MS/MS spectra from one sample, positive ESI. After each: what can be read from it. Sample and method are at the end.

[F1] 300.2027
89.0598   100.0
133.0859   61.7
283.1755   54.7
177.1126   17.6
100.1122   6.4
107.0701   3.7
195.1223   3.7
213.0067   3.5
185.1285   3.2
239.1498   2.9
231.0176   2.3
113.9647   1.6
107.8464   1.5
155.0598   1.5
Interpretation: Best structure, with high confidence: Hexaethylene glycol, OCCOCCOCCOCCOCCOCCO (C12H26O7, [M+NH4]+). Likely class: Organooxygen compounds. Retention time: 94 s.
Peak formulas, by exact mass: 89.0598 C4H9O2+; 133.0859 C6H13O3+; 283.1755 C12H27O7+ (NH3 lost)
Chance of each structure for C12H26O7 [M+NH4]+: Hexaethylene glycol, OCCOCCOCCOCCOCCOCCO: 0.94; not listed: 0.06

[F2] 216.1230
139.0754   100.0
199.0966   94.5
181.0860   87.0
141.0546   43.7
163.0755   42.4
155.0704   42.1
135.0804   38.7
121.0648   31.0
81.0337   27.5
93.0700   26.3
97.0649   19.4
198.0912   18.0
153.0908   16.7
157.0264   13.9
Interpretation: Ion C10H18NO4+, likely [M+NH4]+ of C10H14O4; structure open. Retention time: 100 s.
Peak formulas, by exact mass: 81.0337 C5H5O+; 93.0700 C7H9+; 97.0649 C6H9O+; 121.0648 C8H9O+ (C2H9NO3 lost); 135.0804 C9H11O+ (CH7NO3 lost); 139.0754 C8H11O2+ (C2H7NO2 lost); 141.0546 C7H9O3+ (C3H9NO lost); 153.0908 C9H13O2+ (CH5NO2 lost); 155.0704 C8H11O3+ (C2H7NO lost); 163.0755 C10H11O2+ (2 H2O + NH3 lost); 181.0860 C10H13O3+ (H2O + NH3 lost); 199.0966 C10H15O4+ (NH3 lost)

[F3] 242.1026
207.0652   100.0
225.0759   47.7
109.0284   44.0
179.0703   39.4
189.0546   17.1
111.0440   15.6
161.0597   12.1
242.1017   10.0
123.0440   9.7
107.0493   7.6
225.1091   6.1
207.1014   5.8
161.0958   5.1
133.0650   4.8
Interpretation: Ion C11H16NO5+, likely [M+NH4]+ of C11H12O5; structure open. Retention time: 103 s.
Peak formulas, by exact mass: 107.0493 C7H7O+; 109.0284 C6H5O2+; 111.0440 C6H7O2+; 123.0440 C7H7O2+; 133.0650 C9H9O+; 161.0597 C10H9O2+ (CH7NO3 lost); 179.0703 C10H11O3+ (CH5NO2 lost); 189.0546 C11H9O3+ (2 H2O + NH3 lost); 207.0652 C11H11O4+ (H2O + NH3 lost); 225.0759 C11H13O5+ (NH3 lost); 242.1017 C11H16NO5+ (precursor)

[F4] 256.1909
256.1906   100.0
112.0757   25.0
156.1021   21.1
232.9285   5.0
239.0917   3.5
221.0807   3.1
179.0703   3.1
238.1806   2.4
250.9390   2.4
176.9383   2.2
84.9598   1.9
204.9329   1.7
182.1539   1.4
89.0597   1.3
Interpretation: The ion is C14H26NO3+. Retention time: 106 s.
Peak formulas, by exact mass: 112.0757 C6H10NO+; 156.1021 C8H14NO2+; 182.1539 C11H20NO+ (C3H6O2 lost); 238.1806 C14H24NO2+ (H2O lost); 256.1906 C14H26NO3+ (precursor)

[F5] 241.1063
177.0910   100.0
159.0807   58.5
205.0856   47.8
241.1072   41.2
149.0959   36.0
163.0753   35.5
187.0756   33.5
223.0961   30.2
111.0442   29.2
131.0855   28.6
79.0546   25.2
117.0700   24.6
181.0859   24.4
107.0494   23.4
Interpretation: The ion is C12H17O5+. Retention time: 109 s.
Peak formulas, by exact mass: 79.0546 C6H7+; 107.0494 C7H7O+; 111.0442 C6H7O2+; 117.0700 C9H9+; 131.0855 C10H11+; 149.0959 C10H13O+ (C2H4O4 lost); 159.0807 C11H11O+ (CH6O4 lost); 163.0753 C10H11O2+ (C2H6O3 lost); 177.0910 C11H13O2+ (CH2O2 + H2O lost); 181.0859 C10H13O3+ (C2H4O2 lost); 187.0756 C12H11O2+ (3 H2O lost); 205.0856 C12H13O3+ (2 H2O lost); 223.0961 C12H15O4+ (H2O lost); 241.1072 C12H17O5+ (precursor)

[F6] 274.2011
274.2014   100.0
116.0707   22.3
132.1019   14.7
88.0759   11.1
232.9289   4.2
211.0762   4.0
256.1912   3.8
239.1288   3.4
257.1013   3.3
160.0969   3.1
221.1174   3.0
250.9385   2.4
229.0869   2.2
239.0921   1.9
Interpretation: The ion is C14H28NO4+. Retention time: 109 s.
Peak formulas, by exact mass: 88.0759 C4H10NO+; 116.0707 C5H10NO2+; 132.1019 C6H14NO2+; 160.0969 C7H14NO3+; 256.1912 C14H26NO3+ (H2O lost); 274.2014 C14H28NO4+ (precursor)

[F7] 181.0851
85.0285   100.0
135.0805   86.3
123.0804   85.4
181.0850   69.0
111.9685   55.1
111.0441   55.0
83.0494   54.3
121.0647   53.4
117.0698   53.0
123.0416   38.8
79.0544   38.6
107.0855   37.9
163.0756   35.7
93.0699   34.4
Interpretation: The ion is C10H13O3+. Retention time: 109 s.
Peak formulas, by exact mass: 79.0544 C6H7+; 83.0494 C5H7O+ (C5H6O2 lost); 85.0285 C4H5O2+ (C6H8O lost); 93.0699 C7H9+ (C3H4O3 lost); 107.0855 C8H11+ (C2H2O3 lost); 111.0441 C6H7O2+ (C4H6O lost); 117.0698 C9H9+ (CH2O2 + H2O lost); 121.0647 C8H9O+ (C2H4O2 lost); 123.0804 C8H11O+ (C2H2O2 lost); 135.0805 C9H11O+ (CH2O2 lost); 163.0756 C10H11O2+ (H2O lost); 181.0850 C10H13O3+ (precursor)

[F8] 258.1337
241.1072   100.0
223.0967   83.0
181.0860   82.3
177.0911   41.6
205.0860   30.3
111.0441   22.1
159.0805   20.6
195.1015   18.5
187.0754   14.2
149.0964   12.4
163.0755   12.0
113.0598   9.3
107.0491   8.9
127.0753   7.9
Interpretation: Ion C12H20NO5+, likely [M+NH4]+ of C12H16O5; structure open. Retention time: 110 s.
Peak formulas, by exact mass: 107.0491 C7H7O+; 111.0441 C6H7O2+; 113.0598 C6H9O2+; 127.0753 C7H11O2+; 149.0964 C10H13O+; 159.0805 C11H11O+ (CH9NO4 lost); 163.0755 C10H11O2+ (C2H9NO3 lost); 177.0911 C11H13O2+ (CH7NO3 lost); 181.0860 C10H13O3+ (C2H7NO2 lost); 187.0754 C12H11O2+ (H9NO3 lost); 195.1015 C11H15O3+ (CH5NO2 lost); 205.0860 C12H13O3+ (2 H2O + NH3 lost); 223.0967 C12H15O4+ (H2O + NH3 lost); 241.1072 C12H17O5+ (NH3 lost)

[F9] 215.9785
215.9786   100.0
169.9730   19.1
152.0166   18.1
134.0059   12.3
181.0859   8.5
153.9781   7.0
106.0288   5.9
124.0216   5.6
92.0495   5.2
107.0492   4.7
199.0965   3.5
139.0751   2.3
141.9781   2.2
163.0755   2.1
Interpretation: Formula C7H5NO3S2, ion [M+H]+. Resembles 2-Benzothiazolesulfonic acid (O=S(=O)(O)c1nc2ccccc2s1) but not peak for peak; possibly an isomer. Compound class: Organoheterocyclic compounds > Benzothiazoles. Retention time: 112 s.
Peak formulas, by exact mass: 92.0495 C6H6N+; 106.0288 C6H4NO+; 124.0216 C6H6NS+ (CO3S lost); 134.0059 C7H4NS+ (H2O3S lost); 141.9781 C5H4NS2+ (C2H2O3 lost); 152.0166 C7H6NOS+ (O2S lost); 153.9781 C6H4NS2+ (CH2O3 lost); 169.9730 C6H4NOS2+ (CH2O2 lost); 215.9786 C7H6NO3S2+ (precursor)

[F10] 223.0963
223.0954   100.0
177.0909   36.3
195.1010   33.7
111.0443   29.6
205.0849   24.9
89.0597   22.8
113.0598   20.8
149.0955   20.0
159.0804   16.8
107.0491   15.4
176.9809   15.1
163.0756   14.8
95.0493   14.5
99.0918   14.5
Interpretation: The ion is C12H15O4+. Retention time: 113 s.
Peak formulas, by exact mass: 89.0597 C4H9O2+; 95.0493 C6H7O+; 107.0491 C7H7O+; 111.0443 C6H7O2+; 113.0598 C6H9O2+; 149.0955 C10H13O+ (C2H2O3 lost); 159.0804 C11H11O+ (CH2O2 + H2O lost); 163.0756 C10H11O2+ (C2H4O2 lost); 177.0909 C11H13O2+ (CH2O2 lost); 195.1010 C11H15O3+ (CO lost); 205.0849 C12H13O3+ (H2O lost); 223.0954 C12H15O4+ (precursor)

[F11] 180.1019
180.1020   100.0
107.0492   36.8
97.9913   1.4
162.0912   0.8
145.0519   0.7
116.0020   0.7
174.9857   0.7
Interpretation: The ion is C10H14NO2+. Retention time: 115 s.
Peak formulas, by exact mass: 107.0492 C7H7O+ (C3H7NO lost); 180.1020 C10H14NO2+ (precursor)

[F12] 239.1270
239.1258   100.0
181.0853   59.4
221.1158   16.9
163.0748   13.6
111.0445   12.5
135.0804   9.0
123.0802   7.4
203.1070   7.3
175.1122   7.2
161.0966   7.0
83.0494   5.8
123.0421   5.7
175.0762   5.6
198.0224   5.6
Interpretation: Ion C13H19O4+, likely [M+H]+ of C13H18O4; structure open. Retention time: 118 s.
Peak formulas, by exact mass: 83.0494 C5H7O+; 111.0445 C6H7O2+; 123.0802 C8H11O+; 135.0804 C9H11O+; 161.0966 C11H13O+ (C2H6O3 lost); 163.0748 C10H11O2+ (C3H8O2 lost); 175.0762 C11H11O2+ (C2H8O2 lost); 175.1122 C12H15O+ (CH2O2 + H2O lost); 181.0853 C10H13O3+ (C3H6O lost); 203.1070 C13H15O2+ (2 H2O lost); 221.1158 C13H17O3+ (H2O lost); 239.1258 C13H19O4+ (precursor)

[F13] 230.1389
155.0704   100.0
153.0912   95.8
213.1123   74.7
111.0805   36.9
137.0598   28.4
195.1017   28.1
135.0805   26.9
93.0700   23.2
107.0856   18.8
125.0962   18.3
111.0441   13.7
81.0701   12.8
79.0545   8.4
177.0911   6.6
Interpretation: Ion C11H20NO4+, likely [M+NH4]+ of C11H16O4; structure open. Retention time: 118 s.
Peak formulas, by exact mass: 79.0545 C6H7+; 81.0701 C6H9+; 93.0700 C7H9+; 107.0856 C8H11+; 111.0441 C6H7O2+; 111.0805 C7H11O+; 125.0962 C8H13O+; 135.0805 C9H11O+ (C2H9NO3 lost); 137.0598 C8H9O2+ (C3H11NO2 lost); 153.0912 C9H13O2+ (C2H7NO2 lost); 155.0704 C8H11O3+ (C3H9NO lost); 177.0911 C11H13O2+ (2 H2O + NH3 lost); 195.1017 C11H15O3+ (H2O + NH3 lost); 213.1123 C11H17O4+ (NH3 lost)

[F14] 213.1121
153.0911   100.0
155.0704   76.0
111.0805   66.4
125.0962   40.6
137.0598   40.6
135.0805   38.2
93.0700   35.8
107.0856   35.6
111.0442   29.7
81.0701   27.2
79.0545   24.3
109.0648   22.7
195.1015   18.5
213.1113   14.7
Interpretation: The ion is C11H17O4+. Retention time: 119 s.
Peak formulas, by exact mass: 79.0545 C6H7+; 81.0701 C6H9+; 93.0700 C7H9+; 107.0856 C8H11+; 109.0648 C7H9O+; 111.0442 C6H7O2+; 111.0805 C7H11O+; 125.0962 C8H13O+ (C3H4O3 lost); 135.0805 C9H11O+ (C2H6O3 lost); 137.0598 C8H9O2+ (C3H8O2 lost); 153.0911 C9H13O2+ (C2H4O2 lost); 155.0704 C8H11O3+ (C3H6O lost); 195.1015 C11H15O3+ (H2O lost); 213.1113 C11H17O4+ (precursor)

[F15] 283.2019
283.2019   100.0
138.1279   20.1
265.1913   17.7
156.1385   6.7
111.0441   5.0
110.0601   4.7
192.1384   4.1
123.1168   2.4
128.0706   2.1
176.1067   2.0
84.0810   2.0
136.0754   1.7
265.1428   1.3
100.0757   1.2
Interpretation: The ion is C15H27N2O3+. Retention time: 123 s.
Peak formulas, by exact mass: 84.0810 C5H10N+; 100.0757 C5H10NO+; 110.0601 C6H8NO+; 111.0441 C6H7O2+; 123.1168 C9H15+; 128.0706 C6H10NO2+; 136.0754 C8H10NO+; 138.1279 C9H16N+; 156.1385 C9H18NO+; 192.1384 C12H18NO+ (C3H9NO2 lost); 265.1913 C15H25N2O2+ (H2O lost); 283.2019 C15H27N2O3+ (precursor)

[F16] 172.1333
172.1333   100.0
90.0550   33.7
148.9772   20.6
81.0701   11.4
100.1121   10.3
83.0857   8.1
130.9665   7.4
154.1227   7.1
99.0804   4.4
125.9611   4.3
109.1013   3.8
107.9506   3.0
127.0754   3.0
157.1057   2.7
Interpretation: The ion is C9H18NO2+. Retention time: 123 s.
Peak formulas, by exact mass: 81.0701 C6H9+ (C3H9NO2 lost); 83.0857 C6H11+ (C3H7NO2 lost); 90.0550 C3H8NO2+ (C6H10 lost); 99.0804 C6H11O+ (C3H7NO lost); 100.1121 C6H14N+ (C3H4O2 lost); 109.1013 C8H13+ (CH5NO2 lost); 127.0754 C7H11O2+ (C2H7N lost); 154.1227 C9H16NO+ (H2O lost); 172.1333 C9H18NO2+ (precursor)

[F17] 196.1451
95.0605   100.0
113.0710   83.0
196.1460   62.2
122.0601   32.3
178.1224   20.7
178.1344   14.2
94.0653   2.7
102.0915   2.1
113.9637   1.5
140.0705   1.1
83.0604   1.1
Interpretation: Ion C10H18N3O+, likely [M+H]+ of C10H17N3O; structure open. Retention time: 125 s.
Peak formulas, by exact mass: 95.0605 C5H7N2+; 113.0710 C5H9N2O+ (C5H9N lost); 122.0601 C7H8NO+ (C3H10N2 lost); 178.1344 C10H16N3+ (H2O lost); 196.1460 C10H18N3O+ (precursor)

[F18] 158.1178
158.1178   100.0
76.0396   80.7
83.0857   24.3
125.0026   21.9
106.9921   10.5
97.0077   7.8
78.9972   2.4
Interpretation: Ion C8H16NO2+, likely [M+H]+ of C8H15NO2; structure open. Likely class: Carboxylic acids and derivatives. Retention time: 127 s.
Peak formulas, by exact mass: 76.0396 C2H6NO2+ (C6H10 lost); 83.0857 C6H11+ (C2H5NO2 lost); 158.1178 C8H16NO2+ (precursor)
Chance of each structure for C8H15NO2 [M+H]+: N-cyclohexylglycine, O=C(O)CNC1CCCCC1: 0.38; not listed: 0.62

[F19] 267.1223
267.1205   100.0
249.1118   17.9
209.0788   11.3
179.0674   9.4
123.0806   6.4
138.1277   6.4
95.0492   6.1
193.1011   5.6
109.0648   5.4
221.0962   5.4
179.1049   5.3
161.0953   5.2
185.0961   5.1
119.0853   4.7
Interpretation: The ion is C14H19O5+. Retention time: 127 s.
Peak formulas, by exact mass: 95.0492 C6H7O+; 109.0648 C7H9O+; 119.0853 C9H11+; 123.0806 C8H11O+; 161.0953 C11H13O+; 185.0961 C13H13O+ (CH6O4 lost); 249.1118 C14H17O4+ (H2O lost); 267.1205 C14H19O5+ (precursor)

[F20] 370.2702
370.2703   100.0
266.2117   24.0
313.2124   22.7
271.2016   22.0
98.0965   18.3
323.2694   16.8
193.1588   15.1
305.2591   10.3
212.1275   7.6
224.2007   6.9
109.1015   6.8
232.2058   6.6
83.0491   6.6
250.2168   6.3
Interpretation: Ion C19H36N3O4+, likely [M+H]+ of C19H35N3O4; structure open. Retention time: 127 s.
Peak formulas, by exact mass: 83.0491 C5H7O+; 98.0965 C6H12N+; 109.1015 C8H13+; 193.1588 C13H21O+; 212.1275 C11H18NO3+; 224.2007 C14H26NO+; 232.2058 C16H26N+; 250.2168 C16H28NO+; 266.2117 C16H28NO2+; 271.2016 C14H27N2O3+ (C5H9NO lost); 313.2124 C16H29N2O4+ (C3H7N lost); 370.2703 C19H36N3O4+ (precursor)

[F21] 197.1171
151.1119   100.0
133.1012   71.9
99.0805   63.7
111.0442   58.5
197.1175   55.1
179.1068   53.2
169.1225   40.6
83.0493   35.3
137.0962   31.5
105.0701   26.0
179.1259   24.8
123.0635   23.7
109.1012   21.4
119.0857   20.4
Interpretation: The ion is C11H17O3+. Retention time: 127 s.
Peak formulas, by exact mass: 83.0493 C5H7O+; 99.0805 C6H11O+ (C5H6O2 lost); 105.0701 C8H9+ (C3H8O3 lost); 109.1012 C8H13+ (C3H4O3 lost); 111.0442 C6H7O2+ (C5H10O lost); 119.0857 C9H11+ (C2H6O3 lost); 133.1012 C10H13+ (CH2O2 + H2O lost); 137.0962 C9H13O+ (C2H4O2 lost); 151.1119 C10H15O+ (CH2O2 lost); 169.1225 C10H17O2+ (CO lost); 179.1068 C11H15O2+ (H2O lost); 197.1175 C11H17O3+ (precursor)

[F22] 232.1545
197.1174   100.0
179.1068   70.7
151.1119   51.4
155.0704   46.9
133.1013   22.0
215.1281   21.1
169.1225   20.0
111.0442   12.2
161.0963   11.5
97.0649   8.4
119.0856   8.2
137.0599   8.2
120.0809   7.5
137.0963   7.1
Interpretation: Ion C11H22NO4+, likely [M+NH4]+ of C11H18O4; structure open. Retention time: 129 s.
Peak formulas, by exact mass: 97.0649 C6H9O+; 111.0442 C6H7O2+; 119.0856 C9H11+; 133.1013 C10H13+ (CH9NO4 lost); 137.0599 C8H9O2+ (C3H13NO2 lost); 137.0963 C9H13O+ (C2H9NO3 lost); 151.1119 C10H15O+ (CH7NO3 lost); 155.0704 C8H11O3+ (C3H11NO lost); 161.0963 C11H13O+ (H9NO3 lost); 169.1225 C10H17O2+ (CH5NO2 lost); 179.1068 C11H15O2+ (2 H2O + NH3 lost); 197.1174 C11H17O3+ (H2O + NH3 lost); 215.1281 C11H19O4+ (NH3 lost)

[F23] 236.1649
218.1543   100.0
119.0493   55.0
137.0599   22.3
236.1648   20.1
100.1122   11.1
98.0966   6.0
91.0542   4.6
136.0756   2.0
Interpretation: Ion C14H22NO2+, likely [M+H]+ of C14H21NO2; structure open. Retention time: 131 s.
Peak formulas, by exact mass: 91.0542 C7H7+; 98.0966 C6H12N+; 100.1122 C6H14N+; 119.0493 C8H7O+; 137.0599 C8H9O2+ (C6H13N lost); 218.1543 C14H20NO+ (H2O lost); 236.1648 C14H22NO2+ (precursor)

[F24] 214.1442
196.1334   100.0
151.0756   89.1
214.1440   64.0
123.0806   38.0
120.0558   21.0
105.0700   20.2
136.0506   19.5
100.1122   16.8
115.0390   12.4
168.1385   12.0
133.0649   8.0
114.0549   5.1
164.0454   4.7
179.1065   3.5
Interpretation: The ion is C11H20NO3+. Retention time: 136 s.
Peak formulas, by exact mass: 100.1122 C6H14N+; 105.0700 C8H9+; 114.0549 C5H8NO2+; 115.0390 C5H7O3+ (C6H13N lost); 123.0806 C8H11O+ (C3H9NO2 lost); 133.0649 C9H9O+ (C2H11NO2 lost); 151.0756 C9H11O2+ (C2H9NO lost); 168.1385 C10H18NO+ (CH2O2 lost); 196.1334 C11H18NO2+ (H2O lost); 214.1440 C11H20NO3+ (precursor)

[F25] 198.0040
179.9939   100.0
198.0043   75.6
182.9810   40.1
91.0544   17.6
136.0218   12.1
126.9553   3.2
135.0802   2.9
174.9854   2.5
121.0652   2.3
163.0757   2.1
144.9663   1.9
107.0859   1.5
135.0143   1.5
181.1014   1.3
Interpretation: Ion C8H8NOS2+, likely [M+H]+ of C8H7NOS2; structure open. Retention time: 136 s.
Peak formulas, by exact mass: 91.0544 C7H7+; 136.0218 C7H6NS+ (CH2OS lost); 179.9939 C8H6NS2+ (H2O lost); 198.0043 C8H8NOS2+ (precursor)
Chance of each structure for C8H7NOS2 [M+H]+: 2-methylsulfinyl-1,3-benzothiazole, CS(=O)c1nc2ccccc2s1 (in silico): 0.20; not listed: 0.80

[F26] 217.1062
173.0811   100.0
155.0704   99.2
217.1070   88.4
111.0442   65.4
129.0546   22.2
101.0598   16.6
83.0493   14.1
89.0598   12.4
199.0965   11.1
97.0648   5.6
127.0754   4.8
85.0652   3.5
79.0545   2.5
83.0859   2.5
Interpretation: The ion is C10H17O5+. Retention time: 140 s.
Peak formulas, by exact mass: 83.0493 C5H7O+; 89.0598 C4H9O2+; 97.0648 C6H9O+; 101.0598 C5H9O2+; 111.0442 C6H7O2+; 127.0754 C7H11O2+ (C3H6O3 lost); 129.0546 C6H9O3+ (C4H8O2 lost); 155.0704 C8H11O3+ (C2H6O2 lost); 173.0811 C8H13O4+ (C2H4O lost); 199.0965 C10H15O4+ (H2O lost); 217.1070 C10H17O5+ (precursor)

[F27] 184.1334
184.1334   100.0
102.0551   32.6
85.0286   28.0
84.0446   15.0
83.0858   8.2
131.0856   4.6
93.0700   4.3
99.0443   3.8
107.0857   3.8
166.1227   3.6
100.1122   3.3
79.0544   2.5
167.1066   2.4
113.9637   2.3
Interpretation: The ion is C10H18NO2+. Retention time: 141 s.
Peak formulas, by exact mass: 79.0544 C6H7+; 83.0858 C6H11+; 84.0446 C4H6NO+; 85.0286 C4H5O2+ (C6H13N lost); 93.0700 C7H9+ (C3H9NO2 lost); 99.0443 C5H7O2+ (C5H11N lost); 100.1122 C6H14N+ (C4H4O2 lost); 102.0551 C4H8NO2+ (C6H10 lost); 107.0857 C8H11+ (C2H7NO2 lost); 131.0856 C10H11+ (2 H2O + NH3 lost); 166.1227 C10H16NO+ (H2O lost); 167.1066 C10H15O2+ (NH3 lost); 184.1334 C10H18NO2+ (precursor)

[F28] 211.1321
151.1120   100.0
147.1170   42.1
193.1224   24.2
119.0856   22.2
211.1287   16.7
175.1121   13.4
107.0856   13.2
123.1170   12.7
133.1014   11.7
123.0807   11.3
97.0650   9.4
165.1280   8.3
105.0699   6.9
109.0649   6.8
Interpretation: The ion is C12H19O3+. Retention time: 141 s.
Peak formulas, by exact mass: 97.0650 C6H9O+; 105.0699 C8H9+; 107.0856 C8H11+; 109.0649 C7H9O+; 119.0856 C9H11+ (C3H8O3 lost); 123.0807 C8H11O+ (C4H8O2 lost); 123.1170 C9H15+ (C3H4O3 lost); 133.1014 C10H13+ (C2H6O3 lost); 147.1170 C11H15+ (CH2O2 + H2O lost); 151.1120 C10H15O+ (C2H4O2 lost); 165.1280 C11H17O+ (CH2O2 lost); 175.1121 C12H15O+ (2 H2O lost); 193.1224 C12H17O2+ (H2O lost)

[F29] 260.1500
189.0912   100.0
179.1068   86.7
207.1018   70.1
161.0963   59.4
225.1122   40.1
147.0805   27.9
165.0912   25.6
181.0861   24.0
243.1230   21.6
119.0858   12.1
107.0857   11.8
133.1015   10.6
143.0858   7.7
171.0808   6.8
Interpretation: Level 3: related to the [M+H]+ ion of a known compound, NC(CCCCCC(=O)O)CCCCC(=O)O, with +O -H2 (+13.9793 Da). Ion C12H22NO5+, neutral C12H21NO5. The formula is firmer than the structure. Retention time: 142 s.
Peak formulas, by exact mass: 107.0857 C8H11+; 119.0858 C9H11+; 133.1015 C10H13+; 147.0805 C10H11O+; 161.0963 C11H13O+ (CH9NO4 lost); 165.0912 C10H13O2+ (C2H9NO3 lost); 171.0808 C12H11O+ (H11NO4 lost); 179.1068 C11H15O2+ (CH7NO3 lost); 189.0912 C12H13O2+ (H9NO3 lost); 207.1018 C12H15O3+ (2 H2O + NH3 lost); 225.1122 C12H17O4+ (H2O + NH3 lost); 243.1230 C12H19O5+ (NH3 lost)

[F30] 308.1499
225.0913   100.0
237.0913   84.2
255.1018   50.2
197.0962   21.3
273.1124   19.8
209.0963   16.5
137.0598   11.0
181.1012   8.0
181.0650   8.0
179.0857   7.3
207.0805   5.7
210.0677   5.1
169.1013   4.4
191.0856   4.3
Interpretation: The ion is C16H22NO5+. Retention time: 142 s.
Peak formulas, by exact mass: 137.0598 C8H9O2+; 169.1013 C13H13+; 179.0857 C14H11+; 181.0650 C13H9O+; 181.1012 C14H13+; 191.0856 C15H11+; 197.0962 C14H13O+; 207.0805 C15H11O+; 209.0963 C15H13O+ (CH9NO4 lost); 225.0913 C15H13O2+ (CH9NO3 lost); 237.0913 C16H13O2+ (H9NO3 lost); 255.1018 C16H15O3+ (2 H2O + NH3 lost); 273.1124 C16H17O4+ (H2O + NH3 lost)
Chance of each structure for C16H18O5 [M+NH4]+: OCc1cc(Cc2cc(CO)c(O)c(CO)c2)ccc1O: 0.13; OCc1cc(Cc2cccc(CO)c2O)cc(CO)c1O: 0.08; OCc1cc(CO)c(O)c(Cc2cccc(CO)c2O)c1: 0.08; OCc1cccc(Oc2cccc(CO)c2CO)c1CO: 0.03; not listed: 0.68

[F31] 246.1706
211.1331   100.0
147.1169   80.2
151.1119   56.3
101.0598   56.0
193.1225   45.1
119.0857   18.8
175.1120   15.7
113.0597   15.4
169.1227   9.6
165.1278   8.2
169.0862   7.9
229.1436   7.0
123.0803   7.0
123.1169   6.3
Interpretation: Ion C12H24NO4+, likely [M+NH4]+ of C12H20O4; structure open. Retention time: 143 s.
Peak formulas, by exact mass: 101.0598 C5H9O2+; 113.0597 C6H9O2+; 119.0857 C9H11+; 123.0803 C8H11O+; 123.1169 C9H15+; 147.1169 C11H15+ (CH9NO4 lost); 151.1119 C10H15O+ (C2H9NO3 lost); 165.1278 C11H17O+ (CH7NO3 lost); 169.0862 C9H13O3+ (C3H11NO lost); 169.1227 C10H17O2+ (C2H7NO2 lost); 175.1120 C12H15O+ (H9NO3 lost); 193.1225 C12H17O2+ (2 H2O + NH3 lost); 211.1331 C12H19O3+ (H2O + NH3 lost); 229.1436 C12H21O4+ (NH3 lost)

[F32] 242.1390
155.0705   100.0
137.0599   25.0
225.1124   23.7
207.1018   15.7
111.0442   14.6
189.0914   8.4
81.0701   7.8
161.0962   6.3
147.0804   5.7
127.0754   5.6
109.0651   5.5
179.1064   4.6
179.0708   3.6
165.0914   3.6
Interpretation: Ion C12H20NO4+, likely [M+NH4]+ of C12H16O4; structure open. Retention time: 143 s.
Peak formulas, by exact mass: 81.0701 C6H9+; 109.0651 C7H9O+; 111.0442 C6H7O2+; 127.0754 C7H11O2+; 137.0599 C8H9O2+; 147.0804 C10H11O+ (C2H9NO3 lost); 155.0705 C8H11O3+ (C4H9NO lost); 161.0962 C11H13O+ (CH7NO3 lost); 179.1064 C11H15O2+ (CH5NO2 lost); 189.0914 C12H13O2+ (2 H2O + NH3 lost); 207.1018 C12H15O3+ (H2O + NH3 lost); 225.1124 C12H17O4+ (NH3 lost)

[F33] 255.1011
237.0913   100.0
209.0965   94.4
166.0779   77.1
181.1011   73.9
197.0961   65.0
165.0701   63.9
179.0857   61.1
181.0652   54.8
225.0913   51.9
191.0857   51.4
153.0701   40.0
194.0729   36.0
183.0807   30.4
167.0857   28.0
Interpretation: The ion is C16H15O3+. Possibly formed in the source. Retention time: 143 s.
Peak formulas, by exact mass: 153.0701 C12H9+; 165.0701 C13H9+ (C3H6O3 lost); 167.0857 C13H11+ (C3H4O3 lost); 179.0857 C14H11+ (C2H4O3 lost); 181.0652 C13H9O+ (C3H6O2 lost); 181.1011 C14H13+ (C2H2O3 lost); 183.0807 C13H11O+ (C3H4O2 lost); 191.0857 C15H11+ (CH2O2 + H2O lost); 197.0961 C14H13O+ (C2H2O2 lost); 209.0965 C15H13O+ (CH2O2 lost); 225.0913 C15H13O2+ (CH2O lost); 237.0913 C16H13O2+ (H2O lost)

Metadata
Species: Marinobacter
Mass spectrometer: Q Exactive
Preparation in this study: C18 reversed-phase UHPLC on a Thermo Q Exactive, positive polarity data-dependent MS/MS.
Dataset: Bacterial inhibitory zone exp 20190118
Keywords: bacteria
MassIVE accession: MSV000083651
